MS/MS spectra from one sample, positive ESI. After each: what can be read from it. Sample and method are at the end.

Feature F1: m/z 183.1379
55.055 <6> C4H7+; 57.070 <3>; 67.055 <3>; 81.070 <17> C6H9+; 85.065 <100> C5H9O+ (C6H10O lost); 93.070 <8> C7H9+ (C4H10O2 lost); 95.086 <10> C7H11+ (C4H8O2 lost); 97.065 <25> C6H9O+ (C5H10O lost); 105.070 <15> C8H9+ (C3H10O2 lost); 107.086 <4>; 109.101 <3>; 113.964 <3>; 119.086 <10> C9H11+ (C2H8O2 lost); 121.101 <23>; 123.080 <6>; 125.060 <6> C7H9O2+ (C4H10 lost); 137.096 <7> C9H13O+ (C2H6O lost); 147.117 <5>; 165.091 <5>; 165.128 <21> C11H17O+ (H2O lost)
Annotation: The ion is C11H19O2+. Estimated probability 0.99. Observed at 5.9 min.

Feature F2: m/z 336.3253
55.055 <27> C4H7+; 57.070 <31> C4H9+; 67.055 <39> C5H7+; 69.070 <65> C5H9+; 70.066 <21> C4H8N+; 71.086 <17> C5H11+; 81.070 <85> C6H9+; 83.086 <58> C6H11+; 93.070 <17> C7H9+; 95.086 <100> C7H11+; 97.101 <52> C7H13+; 100.076 <14> C5H10NO+; 107.086 <23> C8H11+; 109.101 <66> C8H13+; 111.080 <13> C7H11O+; 111.117 <19> C8H15+; 114.091 <14> C6H12NO+; 119.086 <15> C9H11+; 121.101 <29>; 123.117 <36> C9H15+; 133.101 <18>; 135.117 <29>; 137.132 <18> C10H17+; 147.117 <18>; 149.133 <18> C11H17+; 301.288 <29> C22H37+ (H2O + NH3 lost); 319.299 <85> C22H39O+ (NH3 lost); 336.328 <30> C22H42NO+ precursor
Annotation: Ion C22H42NO+, likely [M+H]+ of C22H41NO; structure open. Estimated probability 0.93. Observed at 5.9 min.

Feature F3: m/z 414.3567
81.070 <18> C6H9+; 95.086 <25> C7H11+; 97.065 <50> C6H9O+; 123.080 <67>; 141.091 <100> C8H13O2+; 379.321 <3>
Annotation: Ion C24H48NO4+, likely [M+NH4]+ of C24H44O4; structure open. Estimated probability 0.98. Observed at 6.0 min.

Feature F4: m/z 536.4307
55.055 <30> C4H7+; 67.055 <20> C5H7+; 69.045 <27>; 81.070 <86> C6H9+; 85.065 <22> C5H9O+; 93.070 <49> C7H9+; 95.086 <64> C7H11+; 99.044 <89> C5H7O2+; 101.060 <63> C5H9O2+; 105.070 <59> C8H9+; 107.086 <57> C8H11+; 109.101 <23> C8H13+; 111.044 <59> C6H7O2+; 119.086 <67> C9H11+; 121.101 <31>; 133.101 <100>; 135.117 <66>; 145.101 <34>; 147.117 <86>; 157.101 <31> C12H13+; 159.117 <27> C12H15+; 161.096 <25> C11H13O+; 175.112 <51> C12H15O+; 193.122 <61> C12H17O2+; 194.154 <34> C12H20NO+; 211.132 <42> C12H19O3+; 245.153 <45> C16H21O2+; 518.404 <21>
Annotation: The ion is C32H58NO5+. Estimated probability 0.96. Observed at 6.0 min.

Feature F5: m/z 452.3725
55.055 <10> C4H7+; 57.034 <5> C3H5O+; 67.055 <4> C5H7+; 69.070 <4> C5H9+; 79.054 <9> C6H7+; 81.070 <8> C6H9+; 83.049 <6> C5H7O+; 93.070 <13> C7H9+; 95.049 <100> C6H7O+; 95.086 <6> C7H11+; 97.028 <5> C5H5O2+; 99.044 <43> C5H7O2+; 101.060 <8> C5H9O2+; 105.070 <18> C8H9+; 107.086 <12> C8H11+; 109.101 <4> C8H13+; 111.044 <33> C6H7O2+; 119.086 <12> C9H11+; 121.101 <4>; 133.101 <52>; 147.117 <14>; 157.101 <10> C12H13+; 161.096 <17> C11H13O+; 175.112 <22> C12H15O+; 179.107 <16> C11H15O2+; 193.122 <25> C12H17O2+; 196.133 <7> C11H18NO2+; 434.363 <29> C27H48NO3+ (H2O lost)
Annotation: Tentative composition C27H50NO4+. Estimated probability 0.85. Observed at 6.0 min.

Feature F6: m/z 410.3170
69.070 <10> C5H9+; 81.070 <32> C6H9+; 93.070 <8> C7H9+; 95.086 <20> C7H11+; 107.086 <11> C8H11+; 109.101 <21> C8H13+; 119.086 <5> C9H11+; 121.101 <14>; 123.117 <10> C9H15+; 135.117 <12>; 147.117 <6>; 149.133 <7> C11H17+; 150.068 <17> C9H10O2+•; 151.075 <100> C9H11O2+; 152.083 <8>; 161.132 <4> C12H17+; 164.083 <5>; 165.091 <5> C10H13O2+; 177.091 <5> C11H13O2+; 189.091 <31> C12H13O2+; 191.107 <39> C12H15O2+; 203.107 <17> C13H15O2+; 205.122 <6> C13H17O2+; 206.130 <11> C13H18O2+•; 217.123 <5> C14H17O2+; 218.130 <5>; 231.138 <5> C15H19O2+; 410.316 <23> C28H42O2+ precursor
Annotation: Formula only (level 4): ion C28H42O2+; adduct uncertain. Observed at 6.1 min.

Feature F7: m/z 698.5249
67.055 <16> C5H7+; 81.070 <37> C6H9+; 83.086 <22> C6H11+; 93.070 <28> C7H9+; 95.086 <50> C7H11+; 97.101 <27> C7H13+; 99.044 <27> C5H7O2+; 107.086 <30> C8H11+; 109.065 <21> C7H9O+; 109.101 <36> C8H13+; 111.080 <19> C7H11O+; 119.086 <24> C9H11+; 121.101 <25>; 123.080 <21>; 125.096 <39>; 133.101 <21>; 135.117 <27>; 145.101 <23>; 149.096 <18> C10H13O+; 151.112 <22> C10H15O+; 153.091 <16> C9H13O2+; 163.112 <50> C11H15O+; 165.091 <17> C10H13O2+; 183.102 <20> C10H15O3+; 227.128 <100> C12H19O4+; 313.274 <32> C19H37O3+; 425.252 <21> C23H37O7+; 455.374 <16> C27H51O5+
Annotation: Ion C39H72NO9+, likely [M+NH4]+ of C39H68O9; structure open. Estimated probability 0.99. Observed at 6.1 min.

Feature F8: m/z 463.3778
57.070 <37> C4H9+; 69.070 <18> C5H9+; 71.086 <35> C5H11+; 81.070 <16> C6H9+; 83.086 <18> C6H11+; 85.101 <23> C6H13+; 95.086 <19> C7H11+; 97.101 <16> C7H13+; 107.086 <6> C8H11+; 109.065 <12> C7H9O+; 109.101 <11> C8H13+; 111.117 <11> C8H15+; 121.101 <7>; 123.080 <14>; 123.117 <6> C9H15+; 125.060 <14> C7H9O2+; 127.075 <65> C7H11O2+; 139.075 <100> C8H11O2+; 151.075 <8> C9H11O2+; 167.070 <7> C9H11O3+; 177.091 <21> C11H13O2+; 301.288 <8> C22H37+; 319.299 <15> C22H39O+; 347.331 <20> C24H43O+; 417.373 <20> C28H49O2+ (CH2O2 lost); 445.368 <55> C29H49O3+ (H2O lost); 446.371 <7>; 463.378 <51> C29H51O4+ precursor
Annotation: The ion is C29H51O4+. Estimated probability 0.98. Observed at 6.1 min.

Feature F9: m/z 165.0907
67.055 <6> C5H7+ (C5H6O2 lost); 79.055 <1>; 81.070 <8> C6H9+ (C4H4O2 lost); 83.060 <6>; 85.065 <14> C5H9O+ (C5H4O lost); 93.070 <3> C7H9+ (C3H4O2 lost); 95.049 <1>; 95.085 <4> C7H11+ (C3H2O2 lost); 97.065 <7> C6H9O+ (C4H4O lost); 97.076 <1>; 105.070 <5> C8H9+ (C2H4O2 lost); 107.085 <3> C8H11+ (C2H2O2 lost); 109.065 <2> C7H9O+ (C3H4O lost); 109.101 <10> C8H13+ (C2O2 lost); 119.086 <9> C9H11+ (CH2O2 lost); 120.081 <1>; 121.101 <5>; 122.071 <27>; 123.066 <1>; 123.080 <6>; 124.087 <19>; 137.096 <35> C9H13O+ (CO lost); 138.102 <2>; 147.080 <3> C10H11O+ (H2O lost); 147.117 <3>; 148.087 <1>; 165.091 <100> C10H13O2+ precursor
Annotation: The ion is C10H13O2+. Estimated probability 1.00. Observed at 6.2 min.

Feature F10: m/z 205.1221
69.034 <1> C4H5O+; 81.070 <2> C6H9+; 93.070 <2> C7H9+; 95.085 <3> C7H11+; 105.070 <3> C8H9+; 107.085 <3> C8H11+ (C5H6O2 lost); 119.086 <3> C9H11+ (C4H6O2 lost); 121.101 <3>; 123.117 <1> C9H15+ (C4H2O2 lost); 135.080 <4> C9H11O+ (C4H6O lost); 135.117 <2>; 136.088 <2> C9H12O+•; 145.101 <3>; 147.117 <6>; 149.023 <1>; 149.096 <12> C10H13O+ (C3H4O lost); 149.133 <4> C11H17+ (C2O2 lost); 159.116 <7> C12H15+ (CH2O2 lost); 161.096 <3> C11H13O+ (C2H4O lost); 163.076 <1> C10H11O2+ (C3H6 lost); 163.099 <1>; 163.112 <3> C11H15O+ (C2H2O lost); 172.088 <3> C12H12O+•; 175.076 <1> C11H11O2+ (C2H6 lost); 177.127 <7> C12H17O+ (CO lost); 187.112 <13> C13H15O+ (H2O lost); 190.099 <15> C12H14O2+•; 205.122 <100> C13H17O2+ precursor
Annotation: The ion is C13H17O2+. Estimated probability 1.00. Observed at 6.2 min.

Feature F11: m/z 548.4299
59.049 <7> C3H7O+; 74.097 <4> C4H12N+; 81.070 <4> C6H9+; 84.045 <4> C4H6NO+; 95.086 <6> C7H11+; 96.044 <3>; 97.028 <9> C5H5O2+; 107.086 <3>; 109.101 <4> C8H13+; 121.101 <4>; 126.055 <3>; 127.039 <4>; 133.101 <3>; 135.117 <4>; 144.066 <14> C6H10NO3+; 147.117 <4>; 161.133 <3>; 162.076 <30> C6H12NO4+; 369.351 <4>; 386.378 <100> C27H48N+; 387.381 <6>; 423.363 <3>; 495.382 <3>; 513.393 <3>; 531.405 <7> C33H55O5+ (NH3 lost); 548.431 <37> C33H58NO5+ precursor
Annotation: Tentative composition C33H58NO5+. Estimated probability 0.78. Observed at 6.2 min.

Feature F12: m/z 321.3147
55.055 <18> C4H7+; 57.070 <18> C4H9+; 67.055 <15> C5H7+; 69.070 <43> C5H9+; 71.086 <16> C5H11+; 81.070 <44> C6H9+; 83.086 <47> C6H11+; 85.065 <6> C5H9O+; 85.101 <6> C6H13+; 93.070 <13> C7H9+; 95.086 <47> C7H11+; 97.065 <6> C6H9O+; 97.101 <48> C7H13+; 99.081 <6> C6H11O+; 107.085 <13> C8H11+; 109.065 <7> C7H9O+; 109.101 <23> C8H13+; 111.080 <7> C7H11O+; 111.117 <18> C8H15+; 121.101 <18>; 123.117 <13> C9H15+; 135.117 <17>; 137.132 <7> C10H17+; 149.133 <11> C11H17+; 151.112 <12> C10H15O+; 163.148 <8> C12H19+; 303.305 <25> C22H39+ (H2O lost); 321.317 <100> C22H41O+ precursor
Annotation: The ion is C22H41O+. Estimated probability 1.00. Observed at 6.2 min.

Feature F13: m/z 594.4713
81.070 <8> C6H9+; 93.070 <7> C7H9+; 95.086 <8> C7H11+; 101.060 <9> C5H9O2+; 107.086 <9> C8H11+; 109.101 <9> C8H13+; 111.080 <10> C7H11O+; 121.101 <8>; 125.096 <25>; 133.101 <18>; 135.080 <9> C9H11O+; 139.075 <11> C8H11O2+; 139.112 <12> C9H15O+; 145.101 <12>; 149.096 <23> C10H13O+; 151.075 <11> C9H11O2+; 151.112 <27> C10H15O+; 153.091 <24> C9H13O2+; 165.091 <12> C10H13O2+; 167.107 <57> C10H15O2+; 169.086 <13> C9H13O3+; 177.091 <12> C11H13O2+; 183.102 <34> C10H15O3+; 195.101 <100> C11H15O3+; 213.112 <17> C11H17O4+; 259.169 <15> C17H23O2+; 277.179 <34> C17H25O3+; 295.190 <28> C17H27O4+
Annotation: Ion C35H64NO6+, likely [M+NH4]+ of C35H60O6; structure open. Estimated probability 0.94. Observed at 6.2 min.

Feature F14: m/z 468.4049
79.054 <3>; 81.070 <100> C6H9+; 85.065 <4>; 93.070 <11> C7H9+; 95.086 <13> C7H11+; 97.065 <6> C6H9O+; 99.044 <6> C5H7O2+; 101.060 <6> C5H9O2+; 107.086 <10> C8H11+; 121.065 <9> C8H9O+; 121.101 <4>; 133.101 <9>; 135.117 <31>; 139.075 <4> C8H11O2+; 149.133 <19> C11H17+; 159.117 <20> C12H15+; 177.127 <67> C12H17O+; 178.131 <3>; 195.138 <48> C12H19O2+; 447.346 <4>
Annotation: Ion C28H54NO4+, likely [M+NH4]+ of C28H50O4; structure open. Estimated probability 0.93. Observed at 6.2 min.

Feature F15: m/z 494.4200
69.070 <8> C5H9+; 81.070 <100> C6H9+; 85.065 <9> C5H9O+; 93.070 <20> C7H9+; 95.086 <24> C7H11+; 97.065 <9> C6H9O+; 99.044 <21> C5H7O2+; 105.070 <9> C8H9+; 107.086 <18> C8H11+; 109.065 <8> C7H9O+; 109.101 <11> C8H13+; 111.044 <8> C6H7O2+; 111.080 <8> C7H11O+; 119.086 <9> C9H11+; 121.065 <10> C8H9O+; 121.101 <13>; 133.101 <21>; 135.117 <32>; 145.101 <8>; 147.117 <9>; 149.096 <7> C10H13O+; 149.133 <19> C11H17+; 159.117 <24> C12H15+; 163.112 <9> C11H15O+; 177.127 <67> C12H17O+; 193.123 <10> C12H17O2+; 195.138 <45> C12H19O2+; 447.346 <9>
Annotation: Ion C30H56NO4+, likely [M+NH4]+ of C30H52O4; structure open. Estimated probability 0.92. Observed at 6.3 min.

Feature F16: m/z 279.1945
55.055 <20> C4H7+; 67.055 <43> C5H7+; 81.070 <100> C6H9+; 93.070 <42> C7H9+; 95.086 <77> C7H11+; 101.060 <59>; 105.070 <31> C8H9+; 107.086 <48> C8H11+; 109.101 <31> C8H13+; 111.080 <20> C7H11O+; 119.086 <65> C9H11+; 121.101 <17>; 123.080 <14>; 123.117 <20> C9H15+; 125.096 <17>; 129.055 <21> C6H9O3+; 133.101 <23>; 135.117 <83>; 145.101 <17>; 147.117 <16>; 149.133 <16> C11H17+; 151.112 <39> C10H15O+; 159.117 <14> C12H15+; 169.101 <16>; 225.164 <28>; 243.174 <17>; 261.185 <28> C17H25O2+ (H2O lost); 279.195 <25> C17H27O3+ precursor
Annotation: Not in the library, but it fragments like b-Caryophyllene oxide (C=C1CCC2OC2(C)CCC2C1CC2(C)C) offset by +58.0055 = +C2H2O2. Likely C17H26O3, observed as [M+H]+. The formula is firmer than the structure. Observed at 6.3 min.

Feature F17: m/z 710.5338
81.070 <22> C6H9+; 93.070 <12> C7H9+; 95.086 <17> C7H11+; 107.086 <15> C8H11+; 109.101 <19> C8H13+; 119.086 <13> C9H11+; 121.101 <18>; 125.096 <13>; 133.101 <15>; 135.117 <12>; 145.101 <58>; 147.117 <21>; 149.133 <27> C11H17+; 159.117 <15> C12H15+; 161.133 <15> C12H17+; 199.148 <25> C15H19+; 201.164 <15> C15H21+; 209.133 <13> C16H17+; 213.164 <16> C16H21+; 215.180 <16> C16H23+; 227.144 <23> C16H19O+; 245.154 <22> C16H21O2+; 309.257 <100> C23H33+; 319.242 <20> C24H31+; 337.252 <55> C24H33O+; 355.263 <74> C24H35O2+; 412.285 <17> C26H38NO3+; 430.295 <40> C26H40NO4+
Annotation: Ion C44H72NO6+, likely [M+H]+ of C44H71NO6; structure open. Estimated probability 0.93. Observed at 6.4 min.
Candidates for C44H71NO6 [M+H]+, with the chance of each: CCCCCC=CCC=CCCCCCCCC(=O)OC1CCC2(C)C(CCC3C2CC(=O)C2(C)C(C(C)CCC(=O)NCC(=O)O)CCC32)C1 (in silico), p=20% | not listed, p=80%

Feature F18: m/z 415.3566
57.070 <5> C4H9+; 71.086 <5> C5H11+; 81.070 <3>; 85.101 <3>; 95.086 <3>; 119.086 <3>; 135.080 <3>; 151.075 <100> C9H11O2+; 165.091 <6> C10H13O2+; 177.091 <32> C11H13O2+; 191.107 <25> C12H15O2+; 205.122 <16> C13H17O2+; 415.358 <5> C28H47O2+ precursor
Annotation: The ion is C28H47O2+. Estimated probability 0.99. Observed at 6.4 min.
Candidates for C28H46O2 [M+H]+, with the chance of each: CC(C)=CCCC(C)CCCC(C)CCCC1(C)CCc2cc(O)c(C)c(C)c2O1, p=15% | CC(C)=CCCC(C)CCCC(C)CCCC1(C)CCc2c(C)c(O)cc(C)c2O1, p=7% | not listed, p=78%

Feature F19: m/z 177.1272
58.066 <6>; 81.070 <11> C6H9+ (C6H8O lost); 82.053 <21>; 91.054 <7> C7H7+ (C5H10O lost); 93.070 <14> C7H9+ (C5H8O lost); 94.053 <10>; 95.060 <20>; 105.070 <7> C8H9+ (C4H8O lost); 107.086 <17> C8H11+ (C4H6O lost); 108.068 <5>; 117.070 <5> C9H9+ (C3H8O lost); 119.049 <11> C8H7O+ (C4H10 lost); 119.086 <10> C9H11+ (C3H6O lost); 120.055 <5>; 121.101 <7>; 123.080 <13>; 127.075 <5>; 131.085 <14> C10H11+ (C2H6O lost); 133.101 <11>; 134.071 <23>; 135.079 <53> C9H11O+ (C3H6 lost); 135.117 <18>; 136.086 <7>; 149.132 <6> C11H17+ (CO lost); 159.117 <100> C12H15+ (H2O lost); 160.120 <6>; 175.098 <9>; 177.127 <82> C12H17O+ precursor
Annotation: The ion is C12H17O+. Estimated probability 1.00. Observed at 6.4 min.

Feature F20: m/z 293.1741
55.055 <23> C4H7+; 81.070 <69> C6H9+; 83.049 <80> C5H7O+; 85.065 <15> C5H9O+; 93.070 <27> C7H9+; 95.049 <21> C6H7O+; 95.085 <26> C7H11+; 99.044 <69> C5H7O2+; 105.070 <23> C8H9+; 107.086 <24> C8H11+; 109.065 <73> C7H9O+; 109.101 <31> C8H13+; 119.086 <26> C9H11+; 121.101 <17>; 123.081 <47>; 133.101 <23>; 135.117 <16>; 137.096 <42> C9H13O+; 149.096 <26> C10H13O+; 150.128 <33>; 151.112 <70> C10H15O+; 165.091 <50> C10H13O2+; 183.101 <100> C10H15O3+; 195.102 <46> C11H15O3+ (C6H10O lost); 229.107 <28>; 275.164 <16> C17H23O3+ (H2O lost); 275.200 <16>; 293.174 <31> C17H25O4+ precursor
Annotation: The ion is C17H25O4+. Estimated probability 0.98. Observed at 6.4 min.

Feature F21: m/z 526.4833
56.050 <3>; 57.070 <3>; 81.070 <4> C6H9+; 87.044 <4>; 95.086 <5> C7H11+; 121.101 <3>; 224.237 <26> C15H30N+; 236.237 <100> C16H30N+; 237.241 <7>; 254.248 <10> C16H32NO+; 478.462 <4>; 490.461 <6> C32H60NO2+ (2 H2O lost)
Annotation: The ion is C32H64NO4+. Estimated probability 0.93. Observed at 6.7 min.

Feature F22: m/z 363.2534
69.070 <20> C5H9+; 70.065 <24>; 81.070 <24> C6H9+; 93.070 <20> C7H9+; 95.085 <35> C7H11+; 105.070 <22> C8H9+; 107.086 <28> C8H11+; 109.065 <16> C7H9O+; 109.101 <21> C8H13+; 111.117 <65> C8H15+; 119.086 <26> C9H11+; 121.101 <26>; 124.076 <16>; 125.060 <21> C7H9O2+; 125.096 <20>; 133.101 <17>; 135.117 <27>; 149.096 <24> C10H13O+; 149.133 <25> C11H17+; 151.112 <32> C10H15O+; 165.092 <21> C10H13O2+; 167.106 <35> C10H15O2+; 183.101 <47> C10H15O3+; 195.101 <19> C11H15O3+; 207.138 <19> C13H19O2+; 209.117 <100> C12H17O3+; 345.243 <23> C22H33O3+ (H2O lost); 363.252 <62> C22H35O4+ precursor
Annotation: The ion is best explained as C22H35O4+. Observed at 6.7 min.

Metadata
Organism or sample type: Homo sapiens
Acquired on: Q Exactive
Study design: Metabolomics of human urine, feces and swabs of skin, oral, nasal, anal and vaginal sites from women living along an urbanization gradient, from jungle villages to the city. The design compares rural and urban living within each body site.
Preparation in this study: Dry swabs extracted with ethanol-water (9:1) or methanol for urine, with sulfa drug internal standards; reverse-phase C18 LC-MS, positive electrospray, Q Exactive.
Material: feces
Clinical group: healthy
Method: C18 positive ESI, Q Exactive
Extract: ethanol-water (9:1)
Dataset: Amerindians UrbanizationGradient
Repository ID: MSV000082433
